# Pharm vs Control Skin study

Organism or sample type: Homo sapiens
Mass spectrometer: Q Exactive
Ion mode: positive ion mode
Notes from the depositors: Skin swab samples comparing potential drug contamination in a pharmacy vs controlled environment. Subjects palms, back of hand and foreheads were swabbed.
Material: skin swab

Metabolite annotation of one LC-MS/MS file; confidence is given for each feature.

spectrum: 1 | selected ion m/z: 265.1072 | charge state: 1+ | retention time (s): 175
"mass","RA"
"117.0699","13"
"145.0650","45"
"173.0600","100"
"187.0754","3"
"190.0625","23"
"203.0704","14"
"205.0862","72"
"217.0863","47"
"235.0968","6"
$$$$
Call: Ion formula C14H17O5+; adduct and structure open. Estimated probability 1.00.
Peak formulas, by exact mass: 235.0968 = C13H15O4+ | 217.0863 = C13H13O3+ | 205.0862 = C12H13O3+ | 203.0704 = C12H11O3+ | 190.0625 = C11H10O3+• | 173.0600 = C11H9O2+ | 145.0650 = C10H9O+ | 117.0699 = C9H9+

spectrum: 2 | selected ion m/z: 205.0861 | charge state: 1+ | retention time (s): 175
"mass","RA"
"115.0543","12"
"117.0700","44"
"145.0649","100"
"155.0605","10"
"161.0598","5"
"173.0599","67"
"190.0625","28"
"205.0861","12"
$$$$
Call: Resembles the [M+H-H2O]+ spectrum of Sinapyl alcohol (COc1cc(C=CCO)cc(OC)c1O, m/z 193.0859); the precursor differs by +C. Ion formula C12H13O3+. The scaffold is a hypothesis. Co-elutes with 1, which gives this ion as a fragment: possibly formed in the source.
Peak formulas, by exact mass: 205.0861 = precursor | 173.0599 = C11H9O2+ | 161.0598 = C10H9O2+ | 145.0649 = C10H9O+ | 117.0700 = C9H9+ | 115.0543 = C9H7+

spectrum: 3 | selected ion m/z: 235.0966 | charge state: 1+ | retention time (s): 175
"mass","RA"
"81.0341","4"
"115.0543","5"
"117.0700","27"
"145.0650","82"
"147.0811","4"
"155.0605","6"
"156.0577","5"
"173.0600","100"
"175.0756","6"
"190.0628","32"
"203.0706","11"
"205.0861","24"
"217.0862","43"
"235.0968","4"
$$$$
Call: Ion formula C13H15O4+; adduct and structure open. May be an in-source fragment. Estimated probability 1.00.
Peak formulas, by exact mass: 235.0968 = precursor | 217.0862 = C13H13O3+ | 205.0861 = C12H13O3+ | 203.0706 = C12H11O3+ | 190.0628 = C11H10O3+• | 175.0756 = C11H11O2+ | 173.0600 = C11H9O2+ | 147.0811 = C10H11O+ | 145.0650 = C10H9O+ | 117.0700 = C9H9+ | 115.0543 = C9H7+ | 81.0341 = C5H5O+

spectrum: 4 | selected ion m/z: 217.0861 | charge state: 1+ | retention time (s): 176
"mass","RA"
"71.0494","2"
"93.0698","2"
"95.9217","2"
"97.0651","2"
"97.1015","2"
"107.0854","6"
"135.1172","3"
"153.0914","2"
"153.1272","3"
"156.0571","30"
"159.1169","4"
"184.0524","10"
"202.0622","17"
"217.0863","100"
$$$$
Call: Ion formula C13H13O3+; adduct and structure open. May be an in-source fragment. Estimated probability 1.00.
Peak formulas, by exact mass: 217.0863 = precursor | 202.0622 = C12H10O3+• | 184.0524 = C12H8O2+• | 156.0571 = C11H8O+• | 97.0651 = C6H9O+ | 93.0698 = C7H9+ | 71.0494 = C4H7O+

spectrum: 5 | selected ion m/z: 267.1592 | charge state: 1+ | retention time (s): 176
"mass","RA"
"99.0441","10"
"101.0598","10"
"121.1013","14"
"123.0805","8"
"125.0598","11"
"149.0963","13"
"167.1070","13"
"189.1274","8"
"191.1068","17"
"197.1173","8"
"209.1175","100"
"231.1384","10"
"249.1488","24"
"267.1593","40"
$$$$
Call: Ion formula C15H23O4+; adduct and structure open. Estimated probability 1.00.
Peak formulas, by exact mass: 267.1593 = precursor | 249.1488 = C15H21O3+ | 231.1384 = C15H19O2+ | 209.1175 = C12H17O3+ | 197.1173 = C11H17O3+ | 191.1068 = C12H15O2+ | 189.1274 = C13H17O+ | 167.1070 = C10H15O2+ | 149.0963 = C10H13O+ | 125.0598 = C7H9O2+ | 123.0805 = C8H11O+ | 121.1013 = C9H13+ | 101.0598 = C5H9O2+ | 99.0441 = C5H7O2+

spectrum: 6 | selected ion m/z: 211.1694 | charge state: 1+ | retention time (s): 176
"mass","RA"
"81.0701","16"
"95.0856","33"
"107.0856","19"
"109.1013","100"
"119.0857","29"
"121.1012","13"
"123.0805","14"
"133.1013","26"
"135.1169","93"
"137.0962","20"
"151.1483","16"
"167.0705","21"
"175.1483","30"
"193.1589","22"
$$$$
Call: Ion C13H23O2+, likely [M+H]+ of C13H22O2; structure open. Estimated probability 0.83.
Peak formulas, by exact mass: 193.1589 = C13H21O+ | 175.1483 = C13H19+ | 151.1483 = C11H19+ | 137.0962 = C9H13O+ | 135.1169 = C10H15+ | 133.1013 = C10H13+ | 123.0805 = C8H11O+ | 121.1012 = C9H13+ | 109.1013 = C8H13+ | 107.0856 = C8H11+ | 95.0856 = C7H11+ | 81.0701 = C6H9+

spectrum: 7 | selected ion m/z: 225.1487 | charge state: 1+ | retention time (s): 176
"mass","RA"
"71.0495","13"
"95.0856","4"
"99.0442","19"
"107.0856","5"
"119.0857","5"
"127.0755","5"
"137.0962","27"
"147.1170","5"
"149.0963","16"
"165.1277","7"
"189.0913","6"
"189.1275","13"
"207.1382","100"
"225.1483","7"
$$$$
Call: Ion formula C13H21O3+; adduct and structure open. Estimated probability 1.00.
Peak formulas, by exact mass: 225.1483 = precursor | 207.1382 = C13H19O2+ | 189.1275 = C13H17O+ | 165.1277 = C11H17O+ | 149.0963 = C10H13O+ | 147.1170 = C11H15+ | 137.0962 = C9H13O+ | 127.0755 = C7H11O2+ | 119.0857 = C9H11+ | 107.0856 = C8H11+ | 99.0442 = C5H7O2+ | 95.0856 = C7H11+ | 71.0495 = C4H7O+

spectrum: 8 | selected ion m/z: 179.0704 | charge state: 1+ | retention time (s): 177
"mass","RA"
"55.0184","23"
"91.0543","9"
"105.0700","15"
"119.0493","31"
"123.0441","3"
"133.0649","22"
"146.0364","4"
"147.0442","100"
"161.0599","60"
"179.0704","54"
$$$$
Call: C10H10O3, seen as [M+H]+. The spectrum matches Coniferyl aldehyde, COc1cc(C=CC=O)ccc1O (MSI level 2). (Phenols).
Peak formulas, by exact mass: 179.0704 = precursor | 161.0599 = C10H9O2+ | 147.0442 = C9H7O2+ coumaroyl acylium | 133.0649 = C9H9O+ | 123.0441 = C7H7O2+ from *c1ccc(O)c(OC)c1 | 119.0493 = C8H7O+ | 105.0700 = C8H9+ | 91.0543 = C7H7+ benzyl/tropylium | 55.0184 = C3H3O+

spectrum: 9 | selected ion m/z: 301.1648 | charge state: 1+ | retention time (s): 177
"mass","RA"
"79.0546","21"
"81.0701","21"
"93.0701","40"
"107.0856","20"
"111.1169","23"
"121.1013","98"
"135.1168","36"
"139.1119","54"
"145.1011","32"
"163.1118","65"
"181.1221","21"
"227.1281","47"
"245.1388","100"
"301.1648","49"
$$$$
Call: Ion formula C15H25O6+; adduct and structure open. Estimated probability 0.99.
Peak formulas, by exact mass: 301.1648 = precursor | 245.1388 = C12H21O5+ | 227.1281 = C12H19O4+ | 181.1221 = C11H17O2+ | 163.1118 = C11H15O+ | 145.1011 = C11H13+ | 139.1119 = C9H15O+ | 135.1168 = C10H15+ | 121.1013 = C9H13+ | 111.1169 = C8H15+ | 107.0856 = C8H11+ | 93.0701 = C7H9+ | 81.0701 = C6H9+ | 79.0546 = C6H7+

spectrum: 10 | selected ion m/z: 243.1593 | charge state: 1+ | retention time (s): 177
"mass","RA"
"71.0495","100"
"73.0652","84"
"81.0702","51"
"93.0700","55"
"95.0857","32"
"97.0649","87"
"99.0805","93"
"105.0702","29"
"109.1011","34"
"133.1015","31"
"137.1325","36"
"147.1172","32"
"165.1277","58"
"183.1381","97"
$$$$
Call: Ion C13H23O4+, likely [M+H]+ of C13H22O4; structure open. Estimated probability 0.89.
Peak formulas, by exact mass: 183.1381 = C11H19O2+ | 165.1277 = C11H17O+ | 147.1172 = C11H15+ | 137.1325 = C10H17+ | 133.1015 = C10H13+ | 109.1011 = C8H13+ | 105.0702 = C8H9+ | 99.0805 = C6H11O+ | 97.0649 = C6H9O+ | 95.0857 = C7H11+ | 93.0700 = C7H9+ | 81.0702 = C6H9+ | 73.0652 = C4H9O+ | 71.0495 = C4H7O+

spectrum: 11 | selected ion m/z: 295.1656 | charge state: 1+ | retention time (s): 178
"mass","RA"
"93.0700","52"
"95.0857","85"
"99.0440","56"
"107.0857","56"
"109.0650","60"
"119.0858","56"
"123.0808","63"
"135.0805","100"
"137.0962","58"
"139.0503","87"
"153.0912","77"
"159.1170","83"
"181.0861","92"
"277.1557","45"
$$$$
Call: Ion formula probably C15H23N2O4+. Estimated probability 0.81.
Peak formulas, by exact mass: 277.1557 = C15H21N2O3+ | 181.0861 = C10H13O3+ | 159.1170 = C12H15+ | 153.0912 = C9H13O2+ | 139.0503 = C6H7N2O2+ | 137.0962 = C9H13O+ | 135.0805 = C9H11O+ | 123.0808 = C8H11O+ | 119.0858 = C9H11+ | 109.0650 = C7H9O+ | 107.0857 = C8H11+ | 99.0440 = C5H7O2+ | 95.0857 = C7H11+ | 93.0700 = C7H9+

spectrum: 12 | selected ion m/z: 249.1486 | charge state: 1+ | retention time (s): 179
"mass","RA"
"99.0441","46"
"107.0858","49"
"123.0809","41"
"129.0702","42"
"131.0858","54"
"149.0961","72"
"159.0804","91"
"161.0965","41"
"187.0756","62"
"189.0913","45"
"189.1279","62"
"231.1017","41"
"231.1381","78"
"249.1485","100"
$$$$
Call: Ion formula C15H21O3+; adduct and structure open. Estimated probability 0.99.
Peak formulas, by exact mass: 249.1485 = precursor | 231.1381 = C15H19O2+ | 189.1279 = C13H17O+ | 189.0913 = C12H13O2+ | 187.0756 = C12H11O2+ | 161.0965 = C11H13O+ | 159.0804 = C11H11O+ | 149.0961 = C10H13O+ | 131.0858 = C10H11+ | 129.0702 = C10H9+ | 123.0809 = C8H11O+ | 107.0858 = C8H11+ | 99.0441 = C5H7O2+
